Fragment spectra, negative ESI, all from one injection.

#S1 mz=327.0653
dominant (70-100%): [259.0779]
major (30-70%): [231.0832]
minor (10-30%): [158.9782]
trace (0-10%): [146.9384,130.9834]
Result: Unknown. tR 0.5 min. CE 30.

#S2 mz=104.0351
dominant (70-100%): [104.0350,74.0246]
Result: SERINE, NC(CO)C(=O)O; C3H7NO3, [M-H]-. No standard was run. Likely class: Carboxylic acids and derivatives. tR 0.6 min. CE 30.
Assigned peaks: m/z 74.0246 C2H4NO2- glycinate; m/z 104.0350 C3H6NO3- precursor
Candidates for C3H7NO3 [M-H]-, with the chance of each: SERINE, NC(CO)C(=O)O, p=0.91; none of these, p=0.09

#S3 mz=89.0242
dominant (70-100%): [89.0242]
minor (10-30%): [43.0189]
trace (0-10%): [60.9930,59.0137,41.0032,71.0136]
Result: Ion formula C3H5O3-; adduct and structure open. May be an in-source fragment. tR 0.4 min. CE 30.
Assigned peaks: m/z 41.0032 C2HO- loss of CH4O2; m/z 43.0189 C2H3O- loss of CH2O2; m/z 59.0137 C2H3O2- loss of CH2O; m/z 60.9930 CHO3- loss of C2H4; m/z 71.0136 C3H3O2- loss of H2O; m/z 89.0242 C3H5O3- precursor

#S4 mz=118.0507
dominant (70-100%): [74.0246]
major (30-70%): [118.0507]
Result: threonine, CC(O)C(N)C(=O)O; C4H9NO3, [M-H]-. No standard was run. Likely class: Carboxylic acids and derivatives. tR 0.6 min. CE 30.
Assigned peaks: m/z 74.0246 C2H4NO2- glycinate; m/z 118.0507 C4H8NO3- precursor
Candidates for C4H9NO3 [M-H]-, with the chance of each: threonine, CC(O)C(N)C(=O)O, p=0.91; none of these, p=0.09

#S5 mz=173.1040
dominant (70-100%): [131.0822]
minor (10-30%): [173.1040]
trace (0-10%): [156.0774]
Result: Arginine, NC(N)=NCCCC(N)C(=O)O; C6H14N4O2, [M-H]-. No standard was run. Likely class: Carboxylic acids and derivatives. tR 0.5 min. CE 30.
Assigned peaks: m/z 131.0822 C5H11N2O2- loss of CH2N2; m/z 156.0774 C6H10N3O2- loss of NH3; m/z 173.1040 C6H13N4O2- precursor
Candidates for C6H14N4O2 [M-H]-, with the chance of each: Arginine, NC(N)=NCCCC(N)C(=O)O, p=0.92; none of these, p=0.08

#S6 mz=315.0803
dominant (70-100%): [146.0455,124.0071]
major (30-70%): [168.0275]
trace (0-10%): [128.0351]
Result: Ion formula C10H16N2NaO8-; adduct and structure open. Likely class: Carboxylic acids and derivatives. This ion alone may not settle the call. tR 0.6 min. CE 30.
Assigned peaks: m/z 128.0351 C5H6NO3-; m/z 146.0455 C5H8NO4-; m/z 168.0275 C5H7NNaO4-

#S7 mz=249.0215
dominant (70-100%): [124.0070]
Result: Ion formula C4H13N2O6S2-; adduct and structure open. Likely class: Organic sulfonic acids and derivatives. This ion alone may not settle the call. tR 0.6 min. CE 30.
Assigned peaks: m/z 124.0070 C2H6NO3S-

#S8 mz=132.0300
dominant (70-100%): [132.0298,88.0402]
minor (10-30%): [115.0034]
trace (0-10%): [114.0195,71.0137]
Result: Ion formula C4H6NO4-; adduct and structure open. Likely class: Carboxylic acids and derivatives. tR 0.6 min. CE 30.
Assigned peaks: m/z 71.0137 C3H3O2- loss of CH3NO2; m/z 88.0402 C3H6NO2- loss of CO2; m/z 114.0195 C4H4NO3- loss of H2O; m/z 115.0034 C4H3O4- loss of NH3; m/z 132.0298 C4H6NO4- precursor

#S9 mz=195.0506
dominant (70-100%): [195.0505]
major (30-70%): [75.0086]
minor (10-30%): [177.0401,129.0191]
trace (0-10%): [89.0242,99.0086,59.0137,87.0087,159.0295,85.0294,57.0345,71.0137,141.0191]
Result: [M-H]- of C6H12O7. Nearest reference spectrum Gluconic acid, C(=O)(O)C(O)C(O)C(O)C(O)CO; the fit is partial, so an isomer is as likely. (Organic oxygen compounds / Organooxygen compounds). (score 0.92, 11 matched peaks). tR 0.6 min. CE 30.
Assigned peaks: m/z 57.0345 C3H5O-; m/z 59.0137 C2H3O2-; m/z 71.0137 C3H3O2-; m/z 75.0086 C2H3O3-; m/z 85.0294 C4H5O2-; m/z 87.0087 C3H3O3-; m/z 89.0242 C3H5O3-; m/z 99.0086 C4H3O3- loss of C2H8O4; m/z 129.0191 C5H5O4- loss of CH6O3; m/z 159.0295 C6H7O5- loss of 2 H2O; m/z 177.0401 C6H9O6- loss of H2O; m/z 195.0505 C6H11O7- precursor

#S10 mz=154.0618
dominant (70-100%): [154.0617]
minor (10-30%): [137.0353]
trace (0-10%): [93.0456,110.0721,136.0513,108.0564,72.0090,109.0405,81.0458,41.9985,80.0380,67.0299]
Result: histidine, C6H9N3O2, [M-H]-, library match (level 2). SMILES NC(Cc1c[nH]cn1)C(=O)O. (Organic acids and derivatives > Carboxylic acids and derivatives). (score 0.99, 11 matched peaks). tR 0.6 min. CE 30.
Assigned peaks: m/z 41.9985 CNO-; m/z 67.0299 C3H3N2- loss of C3H5NO2; m/z 72.0090 C2H2NO2- loss of C4H6N2; m/z 81.0458 C4H5N2- from *Cc1c[nH]cn1; m/z 93.0456 C5H5N2- loss of CH3NO2; m/z 108.0564 C5H6N3- loss of CH2O2; m/z 109.0405 C5H5N2O- loss of CH3NO; m/z 110.0721 C5H8N3- loss of CO2; m/z 136.0513 C6H6N3O- loss of H2O; m/z 137.0353 C6H5N2O2- loss of NH3; m/z 154.0617 C6H8N3O2- precursor

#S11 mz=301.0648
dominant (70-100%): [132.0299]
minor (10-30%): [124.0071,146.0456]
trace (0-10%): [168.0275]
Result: Ion C9H14N2NaO8-, likely [M-H+HCOONa]- of C8H14N2O6; structure open. Likely class: Carboxylic acids and derivatives. This ion alone may not settle the call. tR 0.6 min. CE 30.
Assigned peaks: m/z 132.0299 C4H6NO4-; m/z 146.0456 C5H8NO4-; m/z 168.0275 C5H7NNaO4-

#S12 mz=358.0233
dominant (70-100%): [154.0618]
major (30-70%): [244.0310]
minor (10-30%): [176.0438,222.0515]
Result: Not annotated. tR 0.6 min. CE 30.

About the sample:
Species: Mus musculus
Mass spectrometer: Thermo Orbitrap Exploris 120
Study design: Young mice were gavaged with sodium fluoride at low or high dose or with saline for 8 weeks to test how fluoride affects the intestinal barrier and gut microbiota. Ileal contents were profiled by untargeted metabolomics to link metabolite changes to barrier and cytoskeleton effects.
Extract: 80% methanol-water
Dose: 0 mg/kg
Treatment: saline control (gavage)
Strain: C57BL/6J
Material: ileal contents
Time: 8 weeks
Data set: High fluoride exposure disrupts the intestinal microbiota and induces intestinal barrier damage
